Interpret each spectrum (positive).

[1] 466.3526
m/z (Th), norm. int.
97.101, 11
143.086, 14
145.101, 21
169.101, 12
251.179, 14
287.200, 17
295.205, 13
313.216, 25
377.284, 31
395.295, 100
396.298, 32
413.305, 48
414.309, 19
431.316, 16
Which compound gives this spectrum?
Ion C27H48NO5+, likely [M+NH4]+ of C27H44O5; structure open. Likely class: Steroids and steroid derivatives. (p = 0.98). It comes off at 284 s.
Chance of each structure for C27H44O5 [M+NH4]+: 0.15 3alpha,12alpha-Dihydroxy-7-oxo-5beta-cholestan-26-oic acid, CC(CCCC(C)C1CCC2C3C(=O)CC4CC(O)CCC4(C)C3CC(O)C12C)C(=O)O; 0.04 CC1(C)CCC(C(C)(O)C2CCC3(O)C4=CCC5CC(O)C(O)CC5(C)C4CCC23C)O1; 0.81 not listed
Assigned peaks: 97.101 C7H13+; 143.086 C11H11+; 145.101 C11H13+; 169.101 C13H13+; 251.179 C19H23+; 377.284 C27H37O+ (loss of H11NO4); 395.295 C27H39O2+ (loss of H9NO3); 413.305 C27H41O3+ (loss of 2 H2O + NH3); 431.316 C27H43O4+ (loss of H2O + NH3)

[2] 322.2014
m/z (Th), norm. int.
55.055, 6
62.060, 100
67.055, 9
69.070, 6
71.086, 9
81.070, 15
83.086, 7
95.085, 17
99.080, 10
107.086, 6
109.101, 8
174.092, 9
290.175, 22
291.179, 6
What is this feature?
The ion is C18H28NO4+. (p = 0.95). It comes off at 291 s.
Assigned peaks: 55.055 C4H7+; 62.060 C2H8NO+; 67.055 C5H7+; 69.070 C5H9+; 71.086 C5H11+; 81.070 C6H9+; 83.086 C6H11+; 95.085 C7H11+; 99.080 C6H11O+; 107.086 C8H11+; 109.101 C8H13+; 174.092 C11H12NO+; 290.175 C17H24NO3+ (loss of CH4O)

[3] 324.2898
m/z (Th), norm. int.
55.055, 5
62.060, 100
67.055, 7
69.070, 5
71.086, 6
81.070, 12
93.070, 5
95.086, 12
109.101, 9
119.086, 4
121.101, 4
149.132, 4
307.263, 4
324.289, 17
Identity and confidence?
The ion is C20H38NO2+. (p = 1.00). It comes off at 293 s.
Assigned peaks: 55.055 C4H7+; 62.060 C2H8NO+; 67.055 C5H7+; 69.070 C5H9+; 71.086 C5H11+; 81.070 C6H9+; 93.070 C7H9+; 95.086 C7H11+; 109.101 C8H13+; 119.086 C9H11+; 121.101 C9H13+; 307.263 C20H35O2+ (loss of NH3); 324.289 C20H38NO2+ (precursor)

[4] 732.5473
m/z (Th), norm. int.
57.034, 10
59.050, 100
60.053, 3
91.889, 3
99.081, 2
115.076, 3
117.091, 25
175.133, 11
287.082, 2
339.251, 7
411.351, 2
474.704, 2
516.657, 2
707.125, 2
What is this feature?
[M+NH4]+ of C36H74O13: PPG (12), CC(O)COC(C)COC(C)COC(C)COC(C)COC(C)COC(C)COC(C)COC(C)COC(C)COC(C)COC(C)CO. Likely class: Organooxygen compounds. (p = 0.94). It comes off at 296 s.
Chance of each structure for C36H74O13 [M+NH4]+: 0.94 PPG (12), CC(O)COC(C)COC(C)COC(C)COC(C)COC(C)COC(C)COC(C)COC(C)COC(C)COC(C)COC(C)CO; 0.06 not listed
Assigned peaks: 57.034 C3H5O+; 59.050 C3H7O+; 117.091 C6H13O2+; 175.133 C9H19O3+

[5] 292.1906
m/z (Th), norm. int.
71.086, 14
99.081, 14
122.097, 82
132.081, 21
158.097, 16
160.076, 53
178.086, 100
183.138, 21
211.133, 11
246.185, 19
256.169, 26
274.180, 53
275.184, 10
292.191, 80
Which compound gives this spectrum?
Ion C17H26NO3+, likely [M+H]+ of C17H25NO3; structure open. (p = 0.81). It comes off at 307 s.
Assigned peaks: 71.086 C5H11+; 99.081 C6H11O+; 122.097 C8H12N+; 132.081 C9H10N+; 158.097 C11H12N+; 160.076 C10H10NO+; 178.086 C10H12NO2+; 183.138 C11H19O2+; 211.133 C12H19O3+ (loss of C5H7N); 246.185 C16H24NO+ (loss of CH2O2); 256.169 C17H22NO+ (loss of 2 H2O); 274.180 C17H24NO2+ (loss of H2O); 292.191 C17H26NO3+ (precursor)

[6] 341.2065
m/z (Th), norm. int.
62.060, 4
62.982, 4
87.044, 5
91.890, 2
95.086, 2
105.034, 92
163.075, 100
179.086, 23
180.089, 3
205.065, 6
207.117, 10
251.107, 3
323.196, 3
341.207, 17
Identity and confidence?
No annotation. It comes off at 327 s.

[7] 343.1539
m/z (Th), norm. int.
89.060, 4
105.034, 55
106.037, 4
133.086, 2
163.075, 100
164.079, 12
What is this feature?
The ion is C20H23O5+. Likely class: Benzene and substituted derivatives. (p = 1.00). It comes off at 330 s.
Assigned peaks: 105.034 C7H5O+; 163.075 C10H11O2+

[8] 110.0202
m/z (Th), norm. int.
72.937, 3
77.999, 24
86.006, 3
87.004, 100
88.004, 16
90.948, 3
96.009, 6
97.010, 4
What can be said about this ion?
Unassigned. It comes off at 333 s.

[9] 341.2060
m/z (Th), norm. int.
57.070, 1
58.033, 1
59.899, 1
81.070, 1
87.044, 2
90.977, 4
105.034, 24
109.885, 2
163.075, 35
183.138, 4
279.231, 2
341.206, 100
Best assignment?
Unassigned. It comes off at 352 s.

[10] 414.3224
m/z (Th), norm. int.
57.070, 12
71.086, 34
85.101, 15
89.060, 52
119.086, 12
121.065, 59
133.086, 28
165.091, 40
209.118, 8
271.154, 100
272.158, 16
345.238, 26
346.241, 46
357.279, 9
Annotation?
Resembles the [M+NH4]+ spectrum of MG 18:3 (m/z 370.2952); the precursor differs by +C2H4O. Formula C23H40O5, [M+NH4]+. The scaffold is a hypothesis. It comes off at 355 s.
Assigned peaks: 57.070 C4H9+; 71.086 C5H11+; 85.101 C6H13+; 121.065 C8H9O+; 165.091 C10H13O2+; 209.118 C12H17O3+; 271.154 C14H23O5+

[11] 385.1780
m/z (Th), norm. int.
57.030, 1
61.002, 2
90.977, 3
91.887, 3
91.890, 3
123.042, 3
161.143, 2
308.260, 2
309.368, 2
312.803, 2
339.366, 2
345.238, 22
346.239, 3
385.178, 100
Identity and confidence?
No confident match or formula. It comes off at 360 s.

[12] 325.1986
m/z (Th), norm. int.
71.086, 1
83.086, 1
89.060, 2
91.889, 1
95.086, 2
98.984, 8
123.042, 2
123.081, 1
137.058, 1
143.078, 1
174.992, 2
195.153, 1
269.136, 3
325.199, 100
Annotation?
Ion C16H30NaO5+, likely [M+Na]+ of C16H30O5; structure open. Another ion of the same compound would help confirm this. (p = 0.91). It comes off at 371 s.
Assigned peaks: 71.086 C5H11+; 83.086 C6H11+; 89.060 C4H9O2+; 95.086 C7H11+; 123.042 C5H8NaO2+; 123.081 C8H11O+; 137.058 C6H10NaO2+; 269.136 C12H22NaO5+ (loss of C4H8); 325.199 C16H30NaO5+ (precursor)

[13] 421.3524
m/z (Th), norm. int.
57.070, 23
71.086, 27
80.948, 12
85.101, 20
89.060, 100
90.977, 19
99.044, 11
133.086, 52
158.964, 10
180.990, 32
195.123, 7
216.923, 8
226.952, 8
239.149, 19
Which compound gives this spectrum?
Ion C23H49O6+, likely [M+H]+ of C23H48O6; structure open. Likely class: Organooxygen compounds. (p = 0.96). It comes off at 376 s.
Chance of each structure for C23H48O6 [M+H]+: 0.48 2-[2-[2-[2-(2-tridecoxyethoxy)ethoxy]ethoxy]ethoxy]ethanol, CCCCCCCCCCCCCOCCOCCOCCOCCOCCO; 0.52 not listed
Assigned peaks: 57.070 C4H9+; 71.086 C5H11+; 85.101 C6H13+; 99.044 C5H7O2+; 195.123 C8H19O5+; 239.149 C10H23O6+

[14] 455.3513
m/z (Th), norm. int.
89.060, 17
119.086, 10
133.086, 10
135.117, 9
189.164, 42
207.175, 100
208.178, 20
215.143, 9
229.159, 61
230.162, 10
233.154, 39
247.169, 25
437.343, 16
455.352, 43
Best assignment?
The ion is C30H47O3+. Likely class: Prenol lipids. (p = 1.00). It comes off at 380 s.
Assigned peaks: 119.086 C9H11+; 135.117 C10H15+; 189.164 C14H21+; 207.175 C14H23O+; 215.143 C15H19O+; 229.159 C16H21O+; 233.154 C15H21O2+; 247.169 C16H23O2+; 437.343 C30H45O2+ (loss of H2O); 455.352 C30H47O3+ (precursor)

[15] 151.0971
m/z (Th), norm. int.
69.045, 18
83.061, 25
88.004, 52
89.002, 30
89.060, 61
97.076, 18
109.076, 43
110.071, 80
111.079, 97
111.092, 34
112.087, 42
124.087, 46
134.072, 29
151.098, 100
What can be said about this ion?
The ion is C7H11N4+. (p = 0.96). It comes off at 400 s.
Assigned peaks: 69.045 C3H5N2+ (loss of C4H6N2); 83.061 C4H7N2+ (loss of C3H4N2); 97.076 C5H9N2+ (loss of C2H2N2); 109.076 C6H9N2+ (loss of CH2N2); 110.071 C5H8N3+ (loss of C2H3N); 111.092 C6H11N2+ (loss of CN2); 112.087 C5H10N3+ (loss of C2HN); 124.087 C6H10N3+ (loss of HCN); 134.072 C7H8N3+ (loss of NH3); 151.098 C7H11N4+ (precursor)

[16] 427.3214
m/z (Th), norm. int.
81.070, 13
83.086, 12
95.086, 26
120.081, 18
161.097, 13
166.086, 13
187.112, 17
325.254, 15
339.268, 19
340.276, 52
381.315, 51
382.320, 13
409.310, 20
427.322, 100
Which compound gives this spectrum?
Formula only (level 4): ion C28H43O3+; adduct uncertain. It comes off at 401 s.
Assigned peaks: 81.070 C6H9+; 83.086 C6H11+; 95.086 C7H11+; 161.097 C11H13O+; 187.112 C13H15O+; 325.254 C23H33O+; 339.268 C24H35O+ (loss of C4H8O2); 340.276 C24H36O+•; 381.315 C27H41O+ (loss of CH2O2); 409.310 C28H41O2+ (loss of H2O); 427.322 C28H43O3+ (precursor)

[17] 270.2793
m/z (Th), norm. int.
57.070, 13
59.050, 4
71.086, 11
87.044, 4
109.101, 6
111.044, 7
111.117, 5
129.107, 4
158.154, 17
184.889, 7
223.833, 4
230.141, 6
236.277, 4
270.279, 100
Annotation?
The ion is C17H36NO+. (p = 0.97). It comes off at 401 s.
Chance of each structure for C17H35NO [M+H]+: 0.16 Capsi-amide, CC(=O)NCCCCCCCCCCCCC(C)C; 0.08 7-methyl-N-octyloctanamide, CCCCCCCCNC(=O)CCCCCC(C)C; 0.03 N,N-di(octan-2-yl)formamide, CCCCCCC(C)N(C=O)C(C)CCCCCC; 0.73 not listed
Assigned peaks: 57.070 C4H9+; 59.050 C3H7O+; 71.086 C5H11+; 109.101 C8H13+; 111.117 C8H15+; 158.154 C9H20NO+; 270.279 C17H36NO+ (precursor)

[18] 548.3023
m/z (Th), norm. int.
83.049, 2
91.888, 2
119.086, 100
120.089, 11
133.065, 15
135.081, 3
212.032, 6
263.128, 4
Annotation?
No confident match or formula. It comes off at 403 s.

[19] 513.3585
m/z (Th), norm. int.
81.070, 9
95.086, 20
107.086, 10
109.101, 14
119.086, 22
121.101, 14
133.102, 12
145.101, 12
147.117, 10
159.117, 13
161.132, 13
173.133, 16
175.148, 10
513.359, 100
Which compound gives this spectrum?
Ion C32H49O5+, likely [M+H]+ of C32H48O5; structure open. Likely class: Prenol lipids. (p = 0.99). It comes off at 410 s.
Chance of each structure for C32H48O5 [M+H]+: 0.10 AKBA, CC(=O)OC1CCC2(C)C(CCC3(C)C2C(=O)C=C2C4C(C)C(C)CCC4(C)CCC23C)C1(C)C(=O)O; 0.04 CC(=O)OC1CCC2(C)C(CCC3(C)C2C(=O)C=C2C4CC(C)(C)CCC4(C)CCC23C)C1(C)C(=O)O; 0.86 not listed
Assigned peaks: 81.070 C6H9+; 95.086 C7H11+; 107.086 C8H11+; 109.101 C8H13+; 119.086 C9H11+; 121.101 C9H13+; 133.102 C10H13+; 145.101 C11H13+; 147.117 C11H15+; 159.117 C12H15+; 161.132 C12H17+; 173.133 C13H17+; 175.148 C13H19+; 513.359 C32H49O5+ (precursor)

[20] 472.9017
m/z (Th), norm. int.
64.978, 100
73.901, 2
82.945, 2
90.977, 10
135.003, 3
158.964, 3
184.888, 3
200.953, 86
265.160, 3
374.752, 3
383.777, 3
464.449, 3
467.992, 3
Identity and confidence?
No annotation. It comes off at 416 s.

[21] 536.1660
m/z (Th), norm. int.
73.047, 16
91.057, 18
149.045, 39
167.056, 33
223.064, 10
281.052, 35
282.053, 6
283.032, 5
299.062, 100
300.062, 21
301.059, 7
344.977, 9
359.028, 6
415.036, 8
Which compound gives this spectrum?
No annotation. It comes off at 443 s.

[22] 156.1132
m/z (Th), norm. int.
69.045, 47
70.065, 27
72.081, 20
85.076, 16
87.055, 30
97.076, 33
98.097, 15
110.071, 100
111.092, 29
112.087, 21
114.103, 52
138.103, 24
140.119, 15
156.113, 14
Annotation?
Ion C7H14N3O+, likely [M+H]+ of C7H13N3O; structure open. (p = 0.84). It comes off at 449 s.
Assigned peaks: 69.045 C3H5N2+ (loss of C4H9NO); 70.065 C4H8N+ (loss of C3H6N2O); 72.081 C4H10N+ (loss of C3H4N2O); 85.076 C4H9N2+ (loss of C3H5NO); 87.055 C3H7N2O+ (loss of C4H7N); 97.076 C5H9N2+ (loss of C2H5NO); 98.097 C6H12N+ (loss of CH2N2O); 110.071 C5H8N3+ (loss of C2H6O); 111.092 C6H11N2+ (loss of CH3NO); 112.087 C5H10N3+ (loss of C2H4O); 114.103 C5H12N3+ (loss of C2H2O); 138.103 C7H12N3+ (loss of H2O); 156.113 C7H14N3O+ (precursor)

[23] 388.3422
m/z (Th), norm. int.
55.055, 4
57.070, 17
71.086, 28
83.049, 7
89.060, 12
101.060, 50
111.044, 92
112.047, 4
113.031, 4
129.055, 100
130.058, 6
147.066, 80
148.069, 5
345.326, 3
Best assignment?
The ion is C22H46NO4+. Likely class: Fatty Acyls. (p = 1.00). It comes off at 452 s.
Assigned peaks: 57.070 C4H9+; 71.086 C5H11+; 83.049 C5H7O+; 101.060 C5H9O2+; 111.044 C6H7O2+; 129.055 C6H9O3+; 147.066 C6H11O4+

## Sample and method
Species: Homo sapiens
MS platform: Q Exactive
Study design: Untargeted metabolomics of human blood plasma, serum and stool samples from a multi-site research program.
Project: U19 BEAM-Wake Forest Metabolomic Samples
Tags: Serum, Plasma, Fecal
Repository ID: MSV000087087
